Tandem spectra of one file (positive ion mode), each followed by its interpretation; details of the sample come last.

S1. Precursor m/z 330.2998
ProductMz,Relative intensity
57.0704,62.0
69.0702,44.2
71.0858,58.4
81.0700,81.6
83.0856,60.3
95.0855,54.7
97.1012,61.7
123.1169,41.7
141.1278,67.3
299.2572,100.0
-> Ion formula C19H40NO3+; adduct and structure open. Observed at 347 s.
Peaks: 57.0704 C4H9+; 69.0702 C5H9+; 71.0858 C5H11+; 81.0700 C6H9+; 83.0856 C6H11+; 95.0855 C7H11+; 97.1012 C7H13+; 123.1169 C9H15+; 141.1278 C9H17O+; 299.2572 C18H35O3+ (loss of CH5N)

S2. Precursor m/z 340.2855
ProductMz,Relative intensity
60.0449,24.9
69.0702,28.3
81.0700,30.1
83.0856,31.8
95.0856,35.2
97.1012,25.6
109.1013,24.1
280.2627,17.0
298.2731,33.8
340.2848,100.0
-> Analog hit: MG 16:1 | [M+H-H2O]+ | delta +29.0265 | +CH3N. 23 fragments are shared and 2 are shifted. That gives C20H38NO3+. The formula is firmer than the structure. Observed at 334 s.
Peaks: 69.0702 C5H9+; 81.0700 C6H9+; 83.0856 C6H11+; 95.0856 C7H11+; 97.1012 C7H13+; 109.1013 C8H13+; 340.2848 C20H38NO3+ precursor

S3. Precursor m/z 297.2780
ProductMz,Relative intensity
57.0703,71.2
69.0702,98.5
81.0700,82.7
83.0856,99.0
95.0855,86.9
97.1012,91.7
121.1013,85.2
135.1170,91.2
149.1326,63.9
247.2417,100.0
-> Ion formula C19H37O2+; adduct and structure open. Likely class: Fatty Acyls. Observed at 344 s.
Peaks: 57.0703 C4H9+; 69.0702 C5H9+; 81.0700 C6H9+; 83.0856 C6H11+; 95.0855 C7H11+; 97.1012 C7H13+; 121.1013 C9H13+; 135.1170 C10H15+; 149.1326 C11H17+; 247.2417 C18H31+ (loss of CH6O2)

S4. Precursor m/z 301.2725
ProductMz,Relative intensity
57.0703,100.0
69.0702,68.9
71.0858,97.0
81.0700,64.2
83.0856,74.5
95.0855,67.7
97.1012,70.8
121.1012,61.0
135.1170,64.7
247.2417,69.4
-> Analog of 16-hydroxypalmitic acid (O=C(O)CCCCCCCCCCCCCCCO); mass difference +28.0313, +C2H4. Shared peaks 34, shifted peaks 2. So [M+H]+ of C18H36O3. Most simply C2H4 more (chain two carbons longer, or two methyls), position undetermined. Treat the relationship as a lead only. Observed at 329 s.
Peaks: 57.0703 C4H9+; 69.0702 C5H9+; 71.0858 C5H11+; 81.0700 C6H9+; 83.0856 C6H11+; 95.0855 C7H11+; 97.1012 C7H13+; 121.1012 C9H13+; 135.1170 C10H15+; 247.2417 C18H31+ (loss of 3 H2O)

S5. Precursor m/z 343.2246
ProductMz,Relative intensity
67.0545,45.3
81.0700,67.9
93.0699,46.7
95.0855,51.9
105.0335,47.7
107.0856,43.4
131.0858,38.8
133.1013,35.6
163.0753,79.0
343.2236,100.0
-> Formula C20H32O3 ([M+Na]+), rings plus double bonds: 5. No structure assigned. Observed at 320 s.
Peaks: 67.0545 C5H7+; 81.0700 C6H9+; 93.0699 C7H9+; 95.0855 C7H11+; 105.0335 C7H5O+; 107.0856 C8H11+; 131.0858 C10H11+; 133.1013 C10H13+; 163.0753 C10H11O2+; 343.2236 C20H32NaO3+ precursor

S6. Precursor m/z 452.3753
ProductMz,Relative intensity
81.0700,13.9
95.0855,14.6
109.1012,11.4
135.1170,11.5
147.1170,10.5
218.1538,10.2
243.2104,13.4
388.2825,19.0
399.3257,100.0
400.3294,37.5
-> Ion C27H50NO4+, likely [M+NH4]+ of C27H46O4; structure open. Likely class: Steroids and steroid derivatives. Observed at 327 s.
Candidates for C27H46O4 [M+NH4]+, with the chance of each: 3beta,7beta-Dihydroxy-5beta-cholestan-26-oic acid, CC(CCCC(C)C1CCC2C3C(O)CC4CC(O)CCC4(C)C3CCC12C)C(=O)O: 0.29; 3beta,12alpha-Dihydroxy-5beta-cholestan-26-oic acid, CC(CCCC(C)C1CCC2C3CCC4CC(O)CCC4(C)C3CC(O)C12C)C(=O)O: 0.10; none of these: 0.61
Peaks: 81.0700 C6H9+; 95.0855 C7H11+; 109.1012 C8H13+; 135.1170 C10H15+; 147.1170 C11H15+; 218.1538 C14H20NO+; 243.2104 C18H27+; 399.3257 C27H43O2+ (loss of 2 H2O + NH3)

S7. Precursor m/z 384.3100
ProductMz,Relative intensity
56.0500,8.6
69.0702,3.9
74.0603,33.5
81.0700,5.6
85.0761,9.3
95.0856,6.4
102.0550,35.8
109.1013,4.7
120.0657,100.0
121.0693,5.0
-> FA 18:1 amide of threonine, C22H41NO4, [M+H]+ (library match). The isomer FA 18:1 amide of homoserine fits about as well. Observed at 335 s.
Peaks: 56.0500 C3H6N+; 69.0702 C5H9+; 74.0603 C3H8NO+; 81.0700 C6H9+; 95.0856 C7H11+; 102.0550 C4H8NO2+; 109.1013 C8H13+; 120.0657 C4H10NO3+

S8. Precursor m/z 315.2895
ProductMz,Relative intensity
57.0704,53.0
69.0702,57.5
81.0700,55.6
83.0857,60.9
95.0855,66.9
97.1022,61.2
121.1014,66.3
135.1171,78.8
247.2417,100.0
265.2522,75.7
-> Ion C19H39O3+, likely [M+H]+ of C19H38O3; structure open. Likely class: Fatty Acyls. Observed at 346 s.
Peaks: 57.0704 C4H9+; 69.0702 C5H9+; 81.0700 C6H9+; 83.0857 C6H11+; 95.0855 C7H11+; 121.1014 C9H13+; 135.1171 C10H15+; 247.2417 C18H31+ (loss of CH8O3); 265.2522 C18H33O+ (loss of CH6O2)

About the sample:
Sample origin: Mus musculus
Acquired on: Q-Exactive
Study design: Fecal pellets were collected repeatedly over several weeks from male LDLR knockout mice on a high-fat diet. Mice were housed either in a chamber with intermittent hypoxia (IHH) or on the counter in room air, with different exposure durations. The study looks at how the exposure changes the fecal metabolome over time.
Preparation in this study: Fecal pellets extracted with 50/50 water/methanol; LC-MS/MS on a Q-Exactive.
Latitude and longitude as deposited: 32.84 N, 117.26 W
Cage: 9
Setting: In chamber
Dose: 4 weeks
Genotype: LDLR knockout
Extract: 50/50 water/methanol
Treatment: intermittent hypoxia (IHH)
Time: collection 2
Medium: high-fat diet
Material: feces
Study: Mouse Fecal Metabolites
